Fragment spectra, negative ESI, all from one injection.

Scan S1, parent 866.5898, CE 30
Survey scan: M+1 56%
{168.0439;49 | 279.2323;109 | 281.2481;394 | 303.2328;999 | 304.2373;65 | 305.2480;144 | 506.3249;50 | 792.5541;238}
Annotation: Level 3: PC 18:1_20:4 | C46H82NO8P | [M+CH3COO]-. Double-bond positions are not determined. Retention time: 10.7 min.
Peaks: 792.5541 C45H79NO8P- (loss of C3H6O2); 506.3249 C25H49NO7P-; 305.2480 C20H33O2-; 303.2328 C20H31O2-; 281.2481 C18H33O2-; 279.2323 C18H31O2-; 168.0439 C4H11NO4P-

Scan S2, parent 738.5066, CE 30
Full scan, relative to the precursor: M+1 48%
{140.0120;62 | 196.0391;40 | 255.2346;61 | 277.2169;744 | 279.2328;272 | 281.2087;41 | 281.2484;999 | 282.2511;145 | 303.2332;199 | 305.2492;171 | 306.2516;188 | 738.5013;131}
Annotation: [M-H]- of PE 36:4, C41H74NO8P (rule-based lipid annotation). Retention time: 10.7 min.
Peaks: 738.5013 precursor; 305.2492 C20H33O2-; 303.2332 C20H31O2-; 281.2484 C18H33O2-; 279.2328 C18H31O2-; 277.2169 C18H29O2-; 140.0120 C2H7NO4P-

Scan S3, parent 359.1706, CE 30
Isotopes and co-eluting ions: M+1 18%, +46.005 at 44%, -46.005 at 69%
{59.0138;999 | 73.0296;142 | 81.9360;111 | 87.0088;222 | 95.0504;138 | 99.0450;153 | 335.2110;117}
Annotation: Composition C17H27O8-; not identified further. (p = 0.97). Retention time: 10.7 min.
Peaks: 99.0450 C5H7O2-; 95.0504 C6H7O-; 87.0088 C3H3O3-; 73.0296 C3H5O2-; 59.0138 C2H3O2-

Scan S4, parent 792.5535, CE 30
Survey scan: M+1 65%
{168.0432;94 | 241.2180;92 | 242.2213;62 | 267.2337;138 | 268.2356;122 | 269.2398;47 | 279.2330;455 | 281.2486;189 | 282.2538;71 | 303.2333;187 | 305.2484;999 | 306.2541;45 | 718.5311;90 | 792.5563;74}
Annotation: Ion C45H79NO8P-, likely [M-H]- of C45H80NO8P; structure open. Class: Glycerophospholipids. (p = 0.95). Retention time: 10.7 min.
Possible structures for C45H80NO8P [M-H]- (probability): PE-NMe2(20:3(5Z,8Z,11Z)/18:2(9Z,12Z)), CCCCCC=CCC=CCCCCCCCC(=O)OC(COC(=O)CCCC=CCC=CCC=CCCCCCCCC)COP(=O)(O)OCCN(C)C (0.07); PE-NMe2(18:2(9Z,12Z)/20:3(5Z,8Z,11Z)), CCCCCC=CCC=CCCCCCCCC(=O)OCC(COP(=O)(O)OCCN(C)C)OC(=O)CCCC=CCC=CCC=CCCCCCCCC (0.05); other (0.88)
Peaks: 792.5563 precursor; 305.2484 C20H33O2-; 303.2333 C20H31O2-; 281.2486 C18H33O2-; 279.2330 C18H31O2-; 267.2337 C17H31O2-; 241.2180 C15H29O2-; 168.0432 C4H11NO4P-

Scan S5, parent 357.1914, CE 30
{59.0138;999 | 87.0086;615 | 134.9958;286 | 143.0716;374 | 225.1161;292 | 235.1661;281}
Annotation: Composition C18H29O7-; not identified further. (p = 0.99). Retention time: 10.7 min.
Peaks: 143.0716 C7H11O3-; 87.0086 C3H3O3-; 59.0138 C2H3O2-

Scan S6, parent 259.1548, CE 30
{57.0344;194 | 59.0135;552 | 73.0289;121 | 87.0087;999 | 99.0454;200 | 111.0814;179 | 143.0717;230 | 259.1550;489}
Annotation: Composition C13H23O5-; not identified further. (p = 1.00). Retention time: 10.7 min.
Peaks: 259.1550 precursor; 143.0717 C7H11O3-; 111.0814 C7H11O-; 99.0454 C5H7O2-; 87.0087 C3H3O3-; 73.0289 C3H5O2-; 59.0135 C2H3O2-; 57.0344 C3H5O-

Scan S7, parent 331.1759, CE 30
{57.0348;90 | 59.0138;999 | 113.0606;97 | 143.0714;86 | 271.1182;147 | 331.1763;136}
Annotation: Composition C16H27O7-; not identified further. (p = 0.98). Retention time: 10.7 min.
Peaks: 331.1763 precursor; 271.1182 C13H19O6- (loss of C3H8O); 143.0714 C7H11O3-; 113.0606 C6H9O2-; 59.0138 C2H3O2-; 57.0348 C3H5O-

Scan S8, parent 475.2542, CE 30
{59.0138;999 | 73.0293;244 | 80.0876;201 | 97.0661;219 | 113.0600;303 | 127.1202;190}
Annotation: Composition C23H39O10-; not identified further. (p = 0.96). Retention time: 10.7 min.
Peaks: 113.0600 C6H9O2-; 97.0661 C6H9O-; 73.0293 C3H5O2-; 59.0138 C2H3O2-

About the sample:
Organism or sample type: Caenorhabditis elegans
Mass spectrometer: Thermo Orbitrap ID-X Tribrid
Preparation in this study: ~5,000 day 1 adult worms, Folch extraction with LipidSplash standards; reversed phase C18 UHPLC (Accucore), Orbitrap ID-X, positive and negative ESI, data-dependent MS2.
Method: negative mode lipidomics, C18
Material: whole worms (day 1 adults)
Medium: NGM plates with OP50, 51 mM NaCl
Time: day 1 adult
Genotype: wild type
Study: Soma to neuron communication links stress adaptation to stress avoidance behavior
